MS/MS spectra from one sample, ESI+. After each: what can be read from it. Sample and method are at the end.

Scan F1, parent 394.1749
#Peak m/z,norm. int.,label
95.0495,32,C6H7O+
111.0442,8,C6H7O2+
130.0652,5,C9H8N+
157.0759,21,C10H9N2+
169.0762,6,C11H9N2+
180.0806,20,C13H10N+
210.0908,7,C14H12NO+
222.0908,5,C15H12NO+
223.0988,16,C15H13NO+•
224.1067,6,C15H14NO+
236.1068,7,C16H14NO+
240.1125,5,C14H14N3O+
254.1285,22,C15H16N3O+
266.1288,6,C16H16N3O+
282.1234,100,C16H16N3O2+
284.1557,5,
294.1233,25,C17H16N3O2+
376.1651,36,C22H22N3O3+
Call: Ion C22H24N3O4+, likely [M+H]+ of C22H23N3O4; structure open. Estimated probability 0.91. tR 273 s.

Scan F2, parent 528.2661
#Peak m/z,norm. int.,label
81.0341,5,C5H5O+
85.0290,5,C4H5O2+
85.0653,31,C5H9O+
97.0288,57,C5H5O2+
99.0380,4,
103.0758,9,C5H11O2+
106.8678,3,
109.0286,18,C6H5O2+
127.0391,58,C6H7O3+
211.0960,7,C11H15O4+
229.1069,100,C11H17O5+
313.1647,23,
331.1755,37,C16H27O7+
Call: Ion C22H42NO13+, likely [M+NH4]+ of C22H38O13; structure open. Class: Saccharolipids. Estimated probability 0.98. tR 277 s.

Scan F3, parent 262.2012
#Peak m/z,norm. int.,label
81.0704,8,C6H9+
90.9771,6,
93.0703,10,C7H9+
95.0859,13,C7H11+
107.0858,7,C8H11+
109.1014,7,C8H13+
111.0443,7,C6H7O2+
121.0649,15,C8H9O+
135.0804,9,C9H11O+
139.0753,16,C8H11O2+
144.0806,6,
149.1324,24,C11H17+
153.0909,17,
163.1479,5,C12H19+
173.1324,10,C13H17+
191.1429,26,C13H19O+
209.1535,100,C13H21O2+
227.1640,7,C13H23O3+
Call: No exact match. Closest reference: FA 13:1;O2 methyl ester ([M+NH4]+ 276.2169), shifted by -14.0157 (-CH2). So [M+NH4]+ of C13H24O4. Probably one CH2 fewer (demethylated form or lower homolog); the site is not known. The link is tentative. tR 283 s.

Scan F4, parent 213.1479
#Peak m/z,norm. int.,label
81.0704,21,C6H9+
83.0861,30,C6H11+
84.9601,18,
93.0703,49,C7H9+
94.0291,19,
95.0859,31,C7H11+
107.0858,45,C8H11+
109.1014,59,C8H13+
121.0651,14,
121.1013,23,C9H13+
125.0599,22,C7H9O2+
135.1168,32,C10H15+
139.0754,51,C8H11O2+
149.1324,100,C11H17+
153.0909,17,C9H13O2+
159.1167,28,C12H15+
177.1273,81,C12H17O+
195.1380,74,C12H19O2+
Call: Ion formula C12H21O3+; adduct and structure open. Estimated probability 1.00. tR 286 s.

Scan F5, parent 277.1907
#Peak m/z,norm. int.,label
81.0341,3,
93.0703,2,
95.0857,2,
144.0447,2,
147.0552,26,C8H7N2O+
149.1329,3,
192.0476,3,
203.1178,100,C12H15N2O+
212.9467,3,
214.1225,4,
230.9570,3,
232.0973,3,
232.1334,8,C14H18NO2+
235.1303,4,
236.1337,22,
253.8801,4,
259.1809,8,C16H23N2O+
277.1926,69,precursor
Call: Ion C16H25N2O2+, likely [M+H]+ of C16H24N2O2; structure open. Estimated probability 0.92. tR 286 s.
Possible structures for C16H24N2O2 [M+H]+ (probability): CCCCN(CCCC)C(=N)c1ccccc1C(=O)O (in silico) 0.14; CCCCN(C=Nc1ccccc1C(=O)O)CCCC (in silico) 0.05; 3,3-dibutoxyisoindol-1-amine, CCCCOC1(OCCCC)N=C(N)c2ccccc21 0.04; something else 0.77

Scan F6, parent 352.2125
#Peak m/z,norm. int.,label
81.0704,9,C6H9+
93.0703,15,C7H9+
95.0861,15,C7H11+
107.0856,8,C8H11+
108.0447,100,C6H6NO+
111.0443,10,C6H7O2+
121.0650,22,C8H9O+
126.0551,78,C6H8NO2+
135.0805,15,C9H11O+
139.0753,18,C8H11O2+
149.1324,29,C11H17+
153.0910,26,C9H13O2+
173.1322,14,C13H17+
191.1430,30,C13H19O+
209.1536,100,C13H21O2+
227.1644,14,C13H23O3+
334.2010,50,C19H28NO4+
352.2118,88,precursor
Call: Ion C19H30NO5+, likely [M+H]+ of C19H29NO5; structure open. Estimated probability 0.82. tR 286 s.

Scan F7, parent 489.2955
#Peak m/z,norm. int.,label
93.0702,3,C7H9+
96.0809,3,C6H10N+
114.0916,7,C6H12NO+
133.1019,3,C10H13+
149.1323,4,C11H17+
192.1019,13,C11H14NO2+
209.1539,8,C13H21O2+
210.1123,35,C11H16NO3+
276.1959,20,C17H26NO2+
279.9832,3,
294.2064,7,C17H28NO3+
303.2188,11,C19H29NO2+•
321.2296,34,C19H31NO3+•
337.7232,3,
339.2403,40,C19H33NO4+•
453.2759,4,C27H37N2O4+
471.2856,47,C27H39N2O5+
489.2979,100,precursor
Call: Ion formula probably C27H41N2O6+. Estimated probability 0.87. tR 291 s.

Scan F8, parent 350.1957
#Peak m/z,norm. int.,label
90.9770,10,
108.0447,31,C6H6NO+
109.1013,3,
111.0439,4,
119.0851,5,C9H11+
126.0550,23,C6H8NO2+
137.0595,6,C8H9O2+
147.1170,6,C11H15+
161.1324,11,C12H17+
162.0540,4,
179.1425,7,C12H19O+
189.1268,5,C13H17O+
197.1536,43,C12H21O2+
207.1378,12,C13H19O2+
225.1483,100,C13H21O3+
314.1729,4,
332.1843,6,
350.1934,45,precursor
Call: Ion formula probably C19H28NO5+. Estimated probability 0.58. tR 293 s.

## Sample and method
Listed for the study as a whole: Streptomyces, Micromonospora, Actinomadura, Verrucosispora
Acquired on: Q Exactive
This injection: extract: ethyl acetate; method: Q Exactive, C18, positive mode; time: 7 days; material: bacterial culture crude extract; medium: medium A1; strain: PTE-040
Dataset: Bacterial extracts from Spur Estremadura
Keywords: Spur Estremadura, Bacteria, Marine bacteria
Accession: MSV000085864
